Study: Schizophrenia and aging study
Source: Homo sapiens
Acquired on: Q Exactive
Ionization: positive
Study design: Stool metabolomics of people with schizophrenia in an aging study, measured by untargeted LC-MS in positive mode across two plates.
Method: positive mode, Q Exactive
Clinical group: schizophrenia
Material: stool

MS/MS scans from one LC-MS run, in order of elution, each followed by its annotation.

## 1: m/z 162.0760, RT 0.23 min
60.0448 51 C2H6NO+
60.0812 29 C3H10N+
69.0337 31 C4H5O+ (loss of C2H7NO3)
72.0446 100 C3H6NO+ (loss of C3H6O3)
84.0444 59 C4H6NO+ (loss of C2H6O3)
84.9597 24
85.0284 55 C4H5O2+ (loss of C2H7NO2)
96.0443 27 C5H6NO+ (loss of CH6O3)
97.0284 82 C5H5O2+ (loss of CH7NO2)
103.0390 40 C4H7O3+ (loss of C2H5NO)
114.0551 21 C5H8NO2+ (loss of CH4O2)
127.0391 30 C6H7O3+ (loss of H2O + NH3)
144.0656 70 C6H10NO3+ (loss of H2O)
162.0760 97 C6H12NO4+ (precursor)
Assignment: Ion formula C6H12NO4+; adduct and structure open.

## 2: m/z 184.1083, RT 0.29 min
84.9597 4
86.0965 7 C5H12N+ (loss of C3H2N2O2)
100.0756 5 C5H10NO+ (loss of C3H4N2O)
113.9638 6
114.0663 100 C4H8N3O+ (loss of C4H6O)
115.0697 5
125.0001 4
126.0551 6 C6H8NO2+ (loss of C2H6N2)
128.0708 39 C6H10NO2+ (loss of C2H4N2)
138.0552 5 C7H8NO2+ (loss of CH6N2)
167.0815 6 C8H11N2O2+ (loss of NH3)
184.1083 47 C8H14N3O2+ (precursor)
Assignment: Ion formula C8H14N3O2+; adduct and structure open.

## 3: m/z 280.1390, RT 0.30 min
72.0810 13 C4H10N+
84.0809 7 C5H10N+
97.0284 5 C5H5O2+
118.0863 16 C5H12NO2+
127.0391 5 C6H7O3+
130.0865 12 C6H12NO2+
196.0971 9 C10H14NO3+ (loss of CH8O4)
198.1127 6 C10H16NO3+ (loss of CH6O4)
216.1229 26 C10H18NO4+ (loss of CH2O2 + H2O)
234.1334 7 C10H20NO5+ (loss of CH2O2)
244.1178 33 C11H18NO5+ (loss of 2 H2O)
262.1283 100 C11H20NO6+ (loss of H2O)
263.1319 15
280.1390 10 C11H22NO7+ (precursor)
Assignment: Likely formula C11H21NO7 ([M+H]+, ion C11H22NO7+). Likely class: Carboxylic acids and derivatives.
Possible structures for C11H21NO7 [M+H]+ (probability): N-(1-Deoxy-1-fructosyl)valine, CC(C)C(NCC1(O)OC(CO)C(O)C1O)C(=O)O (16%); CC(C)C(NCC(=O)C(O)C(O)C(O)CO)C(=O)O (8%); N-(1-deoxy-fructopyranos-1-yl)-valine betaine, CC(C)C(NCC1(O)OCC(O)C(O)C1O)C(=O)O (7%); other (69%)

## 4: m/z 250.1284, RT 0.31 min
72.0810 17 C4H10N+
84.0809 16 C5H10N+
88.0757 17 C4H10NO+
114.0663 15
168.1020 12 C9H14NO2+ (loss of CH6O4)
186.0762 12 C8H12NO4+ (loss of C2H8O2)
186.1127 53 C9H16NO3+ (loss of CH2O2 + H2O)
196.0970 11 C10H14NO3+ (loss of 3 H2O)
204.0871 12 C8H14NO5+ (loss of C2H6O)
204.1232 14 C9H18NO4+ (loss of CH2O2)
214.1075 36 C10H16NO4+ (loss of 2 H2O)
232.1179 100 C10H18NO5+ (loss of H2O)
233.1215 11
250.1284 18 C10H20NO6+ (precursor)
Assignment: Likely formula C10H19NO6 ([M+H]+, ion C10H20NO6+). Likely class: Carboxylic acids and derivatives.
Possible structures for C10H19NO6 [M+H]+ (probability): CC(C)C(NCC1(O)OCC(O)C1O)C(=O)O (in silico) (14%); CC(C)C(NCC(=O)C(O)C(O)CO)C(=O)O (13%); O=C(O)CCCCNCC1(O)OCC(O)C1O (4%); other (69%)

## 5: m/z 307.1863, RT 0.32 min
70.0654 7 C4H8N+
84.0808 53 C5H10N+
86.0965 8 C5H12N+
126.0916 51 C7H12NO+
127.0392 7 C6H7O3+
128.1073 13 C7H14NO+
145.1337 9 C7H17N2O+
223.1440 100 C12H19N2O2+ (loss of CH8O4)
224.1478 14
253.1545 17 C13H21N2O3+ (loss of 3 H2O)
271.1651 11 C13H23N2O4+ (loss of 2 H2O)
289.1755 23 C13H25N2O5+ (loss of H2O)
290.1237 10
307.1866 18 C13H27N2O6+ (precursor)
Assignment: Likely formula C13H26N2O6 ([M+H]+, ion C13H27N2O6+). Likely class: Organooxygen compounds.
Possible structures for C13H26N2O6 [M+H]+ (probability): CC(=O)NCCCCCNCC(=O)C(O)C(O)C(O)CO (in silico) (18%); CC(=O)NCCCCCNCC1(O)OC(CO)C(O)C1O (in silico) (3%); other (79%)

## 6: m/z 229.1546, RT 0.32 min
70.0654 15 C4H8N+
84.0808 7 C5H10N+
100.0757 26 C5H10NO+
113.9638 13
114.0915 4 C6H12NO+
116.0707 9 C5H10NO2+
116.9634 4
123.0917 4 C7H11N2+
142.0865 11 C7H12NO2+ (loss of C4H9NO)
172.0971 4 C8H14NO3+ (loss of C3H7N)
184.1082 8
196.0607 7
213.1238 4 C10H17N2O3+ (loss of CH4)
229.1546 100 C11H21N2O3+ (precursor)
Assignment: Ion formula C11H21N2O3+; adduct and structure open.

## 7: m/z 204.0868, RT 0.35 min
60.0448 100 C2H6NO+
70.0654 17 C4H8N+
71.0494 21 C4H7O+
72.0810 48 C4H10N+
84.0444 38 C4H6NO+
86.0965 77 C5H12N+
118.0863 64 C5H12NO2+ (loss of C3H2O3)
126.0551 30 C6H8NO2+ (loss of C2H6O3)
130.0502 23 C5H8NO3+ (loss of C3H6O2)
134.0814 27 C5H12NO3+ (loss of C3H2O2)
142.0500 20 C6H8NO3+ (loss of C2H6O2)
158.1287 39
159.1128 54
186.0764 55 C8H12NO4+ (loss of H2O)
Assignment: Ion formula C8H14NO5+; adduct and structure open.

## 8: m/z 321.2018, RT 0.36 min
84.0808 67 C5H10N+
86.0965 32 C5H12N+
132.1021 16 C6H14NO2+
140.1073 35 C8H14NO+
142.1228 17 C8H16NO+
143.1068 16 C8H15O2+
159.1492 9 C8H19N2O+
164.1071 9 C10H14NO+
237.1595 100 C13H21N2O2+ (loss of CH8O4)
238.1628 14
267.1700 18 C14H23N2O3+ (loss of 3 H2O)
285.1810 13 C14H25N2O4+ (loss of 2 H2O)
303.1917 19 C14H27N2O5+ (loss of H2O)
321.2018 12 C14H29N2O6+ (precursor)
Assignment: Likely formula C14H28N2O6 ([M+H]+, ion C14H29N2O6+).
Possible structures for C14H28N2O6 [M+H]+ (probability): CCC(=O)NCCCCCNCC(=O)C(O)C(O)C(O)CO (in silico) (20%); other (80%)

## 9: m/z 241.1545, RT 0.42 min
70.0653 4 C4H8N+
84.0808 7 C5H10N+
86.0964 3 C5H12N+
123.0804 3 C8H11O+
142.9388 3
142.9481 4
172.9895 4
196.0976 3 C10H14NO3+ (loss of C2H7N)
205.1337 30 C12H17N2O+ (loss of 2 H2O)
206.1371 6
223.1440 41 C12H19N2O2+ (loss of H2O)
224.0914 3
224.1474 3
241.1545 100 C12H21N2O3+ (precursor)
Assignment: Likely formula C12H20N2O3 ([M+H]+, ion C12H21N2O3+).

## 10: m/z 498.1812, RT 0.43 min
85.0285 18 C4H5O2+
97.0285 4 C5H5O2+
125.0235 22 C6H5O3+
127.0392 6 C6H7O3+
145.0498 7 C6H9O4+
157.0495 100 C7H9O4+
158.0528 8
Assignment: Likely formula C19H28O14 ([M+NH4]+, ion C19H32NO14+).
Possible structures for C19H28O14 [M+NH4]+ (probability): COc1cc(OC2OC(COC3OC(CO)C(O)C(O)C3O)C(O)C(O)C2O)cc(O)c1O (in silico) (9%); COc1c(O)cc(OC2OC(COC3OC(CO)C(O)C(O)C3O)C(O)C(O)C2O)cc1O (in silico) (4%); other (87%)

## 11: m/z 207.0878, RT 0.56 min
71.0494 33 C4H7O+
81.0700 5 C6H9+
84.9598 4
87.0440 6 C4H7O2+
125.0600 8 C7H9O2+ (loss of C2H2N4)
137.0461 100 C5H5N4O+ (loss of C4H6O)
138.0493 7
146.0602 5
171.0653 11
184.9695 9
207.0878 90 C9H11N4O2+ (precursor)
Assignment: Likely formula C9H10N4O2 ([M+H]+, ion C9H11N4O2+).
Possible structures for C9H10N4O2 [M+H]+ (probability): CC(=O)CCn1cnc2c(=O)[nH]cnc21 (in silico) (13%); CC(=O)CCn1cnc2nc[nH]c(=O)c21 (in silico) (7%); 9-(oxolan-2-yl)-1H-purin-6-one, O=c1[nH]cnc2c1ncn2C1CCCO1 (4%); other (76%)

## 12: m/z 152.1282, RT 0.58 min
59.0495 100 C3H7O+ (loss of C3H11NO2)
60.0528 5
100.0243 6
101.0251 4
102.0219 5
111.9684 4
117.0911 5 C6H13O2+ (loss of H2O + NH3)
128.0194 12
129.0197 6
130.0170 13
130.9820 5
Assignment: Likely formula C6H14O3 ([M+NH4]+, ion C6H18NO3+). Likely class: Organooxygen compounds.
Possible structures for C6H14O3 [M+NH4]+ (probability): poly(propylene glycol) macromolecule, CC(O)COC(C)CO (11%); 1,1'-oxydi-2-propanol, CC(O)COCC(C)O (7%); other (82%)

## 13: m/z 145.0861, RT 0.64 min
67.0545 6 C5H7+ (loss of C2H6O3)
79.0543 8 C6H7+ (loss of CH6O3)
81.0699 39 C6H9+ (loss of CH2O2 + H2O)
84.9597 9
85.0284 48 C4H5O2+ (loss of C3H8O)
85.0648 11 C5H9O+ (loss of C2H4O2)
99.0440 9 C5H7O2+ (loss of C2H6O)
100.1120 31
109.0648 13 C7H9O+ (loss of 2 H2O)
121.9663 13
122.0193 44
123.9646 5
127.0754 100 C7H11O2+ (loss of H2O)
128.0787 9
Assignment: Likely formula C7H12O3 ([M+H]+, ion C7H13O3+).

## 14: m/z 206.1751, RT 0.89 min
84.9597 15
107.0855 22 C8H11+ (loss of C2H13NO3)
125.0602 7
125.0962 35 C8H13O+ (loss of C2H11NO2)
125.9865 6
143.1068 100 C8H15O2+ (loss of C2H9NO)
143.9967 9
144.1100 10
153.0547 13
156.9746 11
171.0654 7
174.9853 6
184.9694 32
201.9332 7
Assignment: Likely formula C10H20O3 ([M+NH4]+, ion C10H24NO3+).

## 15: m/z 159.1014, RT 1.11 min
55.9348 12
72.9373 11
81.0700 9 C6H9+ (loss of C2H6O3)
90.9477 7
95.0855 6 C7H11+ (loss of CH2O2 + H2O)
97.0648 100 C6H9O+ (loss of C2H6O2)
98.0681 7
113.9638 58
114.0915 15
123.0805 7 C8H11O+ (loss of 2 H2O)
128.9509 18
131.9745 18
135.9456 9
141.0912 41 C8H13O2+ (loss of H2O)
Assignment: Likely formula C8H14O3 ([M+H]+, ion C8H15O3+).

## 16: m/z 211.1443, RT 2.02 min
105.0336 6 C7H5O+
107.0491 6 C7H7O+
135.0805 4 C9H11O+ (loss of C2H8N2O)
140.0469 5
149.0598 9
155.0703 11
163.0387 7
165.1386 10 C10H17N2+ (loss of CH2O2)
193.1339 100 C11H17N2O+ (loss of H2O)
194.1374 14
195.1495 5
211.1442 90 C11H19N2O2+ (precursor)
Assignment: Likely formula C11H18N2O2 ([M+H]+, ion C11H19N2O2+).
Possible structures for C11H18N2O2 [M+H]+ (probability): 8-(1H-imidazol-5-yl)octanoic acid, O=C(O)CCCCCCCc1cnc[nH]1 (35%); other (65%)

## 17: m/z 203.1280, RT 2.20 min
55.0547 4 C4H7+
79.0544 6 C6H7+
81.0700 16 C6H9+
83.0856 11 C6H11+
95.0855 20 C7H11+
105.0698 8 C8H9+ (loss of C2H10O4)
109.0649 7 C7H9O+ (loss of C3H10O3)
123.0805 100 C8H11O+ (loss of C2H8O3)
133.0650 5 C9H9O+ (loss of CH10O3)
141.0912 21 C8H13O2+ (loss of C2H6O2)
151.0754 86 C9H11O2+ (loss of CH8O2)
169.0859 48 C9H13O3+ (loss of CH6O)
187.0967 50 C9H15O4+ (loss of CH4)
203.1279 5 C10H19O4+ (precursor)
Assignment: Ion formula C10H19O4+; adduct and structure open.

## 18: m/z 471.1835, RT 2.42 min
95.0103 7 C3H4NaO2+
112.0132 5
113.0209 8 C3H6NaO3+
126.1277 4
157.0470 4 C5H10NaO4+
185.0420 11 C6H10NaO5+
189.0529 3 C9H10NaO3+
201.0376 4 C6H10NaO6+
219.0629 7 C10H12NaO4+
234.0861 52 C11H15NaO4+•
259.0786 12 C9H16NaO7+
277.1048 7 C13H18NaO5+
441.1726 5 C19H30NaO10+ (loss of CH2O)
471.1833 100 C20H32NaO11+ (precursor)
Assignment: Likely formula C20H32O11 ([M+Na]+, ion C20H32NaO11+). Likely class: Benzene and substituted derivatives.
Possible structures for C20H32O11 [M+Na]+ (probability): COc1cc(CCCO)cc(OC)c1OC(CO)COC1OC(CO)C(O)C(O)C1O (in silico) (19%); COc1cc(OC(CO)COC2OC(CO)C(O)C(O)C2O)c(OC)cc1CCCO (13%); other (68%)

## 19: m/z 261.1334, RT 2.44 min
81.0698 29 C6H9+
95.0855 40 C7H11+
109.0648 32 C7H9O+
121.0648 16 C8H9O+
123.0805 100 C8H11O+
124.0839 17
125.0599 25 C7H9O2+
141.0912 38 C8H13O2+
151.0755 48 C9H11O2+
169.0856 28 C9H13O3+ (loss of C3H8O3)
185.0807 30 C9H13O4+ (loss of C3H8O2)
187.0965 31 C9H15O4+ (loss of C3H6O2)
227.1273 38
243.1225 70 C12H19O5+ (loss of H2O)
Assignment: Likely formula C12H20O6 ([M+H]+, ion C12H21O6+).

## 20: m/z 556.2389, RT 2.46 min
137.0597 17 C8H9O2+
147.0444 16 C9H7O2+
149.0598 10 C9H9O2+
167.0703 64 C9H11O3+
175.0755 72 C11H11O2+
181.0860 79 C10H13O3+
189.0910 11 C12H13O2+
207.1017 10 C12H15O3+
235.0963 27 C13H15O4+
236.1000 10
301.1063 20 C17H17O5+
329.1383 24 C19H21O5+
347.1487 100 C19H23O6+
348.1526 22
Assignment: Likely formula C26H34O12 ([M+NH4]+, ion C26H38NO12+).

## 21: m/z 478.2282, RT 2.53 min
69.0338 46 C4H5O+
85.0285 31 C4H5O2+
87.0441 44 C4H7O2+
97.0284 76 C5H5O2+
107.0492 79 C7H7O+
115.0391 100 C5H7O3+
127.0391 13 C6H7O3+
133.0497 51 C5H9O4+
145.0497 14 C6H9O4+
149.0598 34 C9H9O2+
149.0963 40 C10H13O+
150.0762 11 C5H12NO4+
173.0962 17 C12H13O+
245.1174 15 C15H17O3+
Assignment: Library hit: CC(CCc1ccc(O)cc1)OC1OC(COC2OCC(O)(CO)C2O)C(O)C(O)C1O; C21H32O11; [M+NH4]+. No standard was run, so an isomer is possible. Compound class: Fatty Acyls.

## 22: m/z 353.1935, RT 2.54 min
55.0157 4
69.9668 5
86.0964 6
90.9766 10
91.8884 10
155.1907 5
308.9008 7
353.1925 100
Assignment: Not annotated.

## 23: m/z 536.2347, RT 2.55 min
85.0284 56 C4H5O2+
87.0440 13 C4H7O2+
97.0283 18 C5H5O2+
99.0439 11 C5H7O2+
103.0389 61 C4H7O3+
109.0285 12 C6H5O2+
127.0391 100 C6H7O3+
145.0495 55 C6H9O4+
163.0601 24 C6H11O5+
163.0751 25 C10H11O2+
167.0702 48 C9H11O3+
195.1020 31 C11H15O3+
213.1122 87 C11H17O4+
214.1159 14
Assignment: Likely formula C23H34O13 ([M+NH4]+, ion C23H38NO13+).

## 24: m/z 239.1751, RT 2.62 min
71.0494 6 C4H7O+
95.0855 7 C7H11+
99.0441 14 C5H7O2+
109.0649 6 C7H9O+
111.0804 7 C7H11O+
123.0806 10 C8H11O+
135.0807 6 C9H11O+
163.0752 6
163.1115 5 C11H15O+ (loss of C2H8N2O)
221.1171 9
221.1647 41 C13H21N2O+ (loss of H2O)
222.1681 11
235.0751 6
239.1752 100 C13H23N2O2+ (precursor)
Assignment: Likely formula C13H22N2O2 ([M+H]+, ion C13H23N2O2+).

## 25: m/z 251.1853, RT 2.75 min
57.0339 7 C3H5O+
59.0496 100 C3H7O+
91.8878 5
117.0911 14 C6H13O2+
173.0964 5
201.0914 5
219.1015 7
233.1169 9
Assignment: Likely formula C12H26O5 ([M+H]+, ion C12H27O5+). Likely class: Organooxygen compounds.
Possible structures for C12H26O5 [M+H]+ (probability): Tetrapropylene glycol, CC(O)COC(C)COC(C)COC(C)CO (48%); CC(O)COCC(C)OC(C)COCC(C)O (5%); 1-[2-[2-(2-hydroxypropoxy)propoxy]propoxy]propan-2-ol, CC(O)COCC(C)OCC(C)OCC(C)O (4%); CC(O)COC(C)COCC(C)OCC(C)O (4%); other (39%)

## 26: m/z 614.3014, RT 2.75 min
85.0284 16 C4H5O2+
121.0649 32 C8H9O+
157.0859 13 C8H13O3+
167.0702 24 C9H11O3+
175.1124 13 C12H15O+
181.0494 23 C9H9O4+
193.1225 18 C12H17O2+
211.1332 13 C12H19O3+
217.1221 64 C14H17O2+
235.1327 74 C14H19O3+
236.1358 16
253.1431 100 C14H21O4+
271.1534 19 C14H23O5+
289.1642 23 C14H25O6+
Assignment: Likely formula C26H44O15 ([M+NH4]+, ion C26H48NO15+). Likely class: Fatty Acyls.

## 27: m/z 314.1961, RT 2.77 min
73.0285 17 C3H5O2+
89.0597 100 C4H9O2+
99.0439 19 C5H7O2+
102.0676 16
107.0492 92 C7H7O+
109.0649 13 C7H9O+
123.0805 14 C8H11O+
133.0650 23 C9H9O+
133.0862 28 C6H13O3+
149.0597 16 C9H9O2+
150.0914 63 C9H12NO+
209.1177 15 C12H17O3+
281.1377 15
314.1962 13 C16H28NO5+ (precursor)
Assignment: Ion formula C16H28NO5+; adduct and structure open.

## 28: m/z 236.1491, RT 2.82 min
67.0545 8 C5H7+
73.0650 6 C4H9O+
86.0965 25
90.9765 8
107.0854 6 C8H11+
109.1013 43 C8H13+
112.0757 8
126.1280 19
131.0494 18
155.1067 73 C9H15O2+ (loss of CH7NO3)
156.1100 9
173.1173 100 C9H17O3+ (loss of CH5NO2)
174.1210 11
201.1125 14 C10H17O4+ (loss of H2O + NH3)
Assignment: Ion formula C10H22NO5+; adduct and structure open.

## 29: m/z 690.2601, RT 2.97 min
71.0494 9 C4H7O+
81.0336 6 C5H5O+
85.0284 7 C4H5O2+
181.0496 100 C9H9O4+
182.0531 11
185.0811 19 C9H13O4+
186.0846 5
199.0604 4 C9H11O5+
343.1028 4 C15H19O9+
Assignment: Likely formula C30H40O17 ([M+NH4]+, ion C30H44NO17+). Likely class: Tannins.
Possible structures for C30H40O17 [M+NH4]+ (probability): COc1cc(OC)c(OC2OC(COC(=O)c3cc(OC)c(OC4OC(C)C(O)C(O)C4O)c(OC)c3)C(O)C(O)C2O)c(OC)c1 (in silico) (7%); COc1cc(OC2OC(COC(=O)c3cc(OC)c(OC4OC(C)C(O)C(O)C4O)c(OC)c3)C(O)C(O)C2O)cc(OC)c1OC (in silico) (6%); other (87%)

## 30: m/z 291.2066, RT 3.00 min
152.1071 8 C9H14NO+
170.1175 100 C9H16NO2+
171.1209 11
178.0863 54 C10H12NO2+
179.0899 6
210.1489 10 C12H20NO2+ (loss of C5H7N)
Assignment: Tentative composition C17H27N2O2+.

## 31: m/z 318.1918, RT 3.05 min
71.0493 17 C4H7O+
93.0699 10 C7H9+
97.0647 10 C6H9O+
99.0440 100 C5H7O2+
101.0598 15 C5H9O2+
107.0491 50 C7H7O+
108.0524 17
123.0805 16 C8H11O+
125.0598 14 C7H9O2+
133.0650 12 C9H9O+
165.0909 26 C10H13O2+
183.1017 28 C10H15O3+
283.1539 33 C15H23O5+ (loss of H2O + NH3)
297.0664 12
Assignment: Likely formula C15H24O6 ([M+NH4]+, ion C15H28NO6+).

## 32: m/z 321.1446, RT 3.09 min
97.0648 9 C6H9O+
115.0754 9 C6H11O2+
123.0418 16
229.1335 11 C14H17N2O+ (loss of C2H4O4)
255.0575 48
257.1284 100 C15H17N2O2+ (loss of CH2O2 + H2O)
258.1125 52 C15H16NO3+ (loss of CH5NO2)
258.1323 20
259.1154 10
285.1233 15 C16H17N2O3+ (loss of 2 H2O)
286.1074 13 C16H16NO4+ (loss of H2O + NH3)
303.1338 57 C16H19N2O4+ (loss of H2O)
304.1180 94 C16H18NO5+ (loss of NH3)
305.1210 16
Assignment: Ion formula C16H21N2O5+; adduct and structure open.

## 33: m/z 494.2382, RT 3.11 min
107.0492 100 C7H7O+
108.0526 9
133.0650 79 C9H9O+
134.0686 7
177.0912 10 C11H13O2+
191.1069 12 C12H15O2+
279.1374 15
297.1490 22 C19H21O3+
298.1522 7
315.1593 4 C19H23O4+
Assignment: [M+NH4]+ of 1,7-bis(4-hydroxyphenyl)-5-[(2R,3R,4S,5S,6R)-3,4,5-trihydroxy-6-(hydroxymethyl)oxan-2-yl]oxyheptan-3-one (C25H32O9); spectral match. C(CCc1ccc(O)cc1)(CC(=O)CCc1ccc(O)cc1)OC1OC(CO)C(O)C(O)C1O Stereochemistry is not determined. Compound class: Diarylheptanoids.
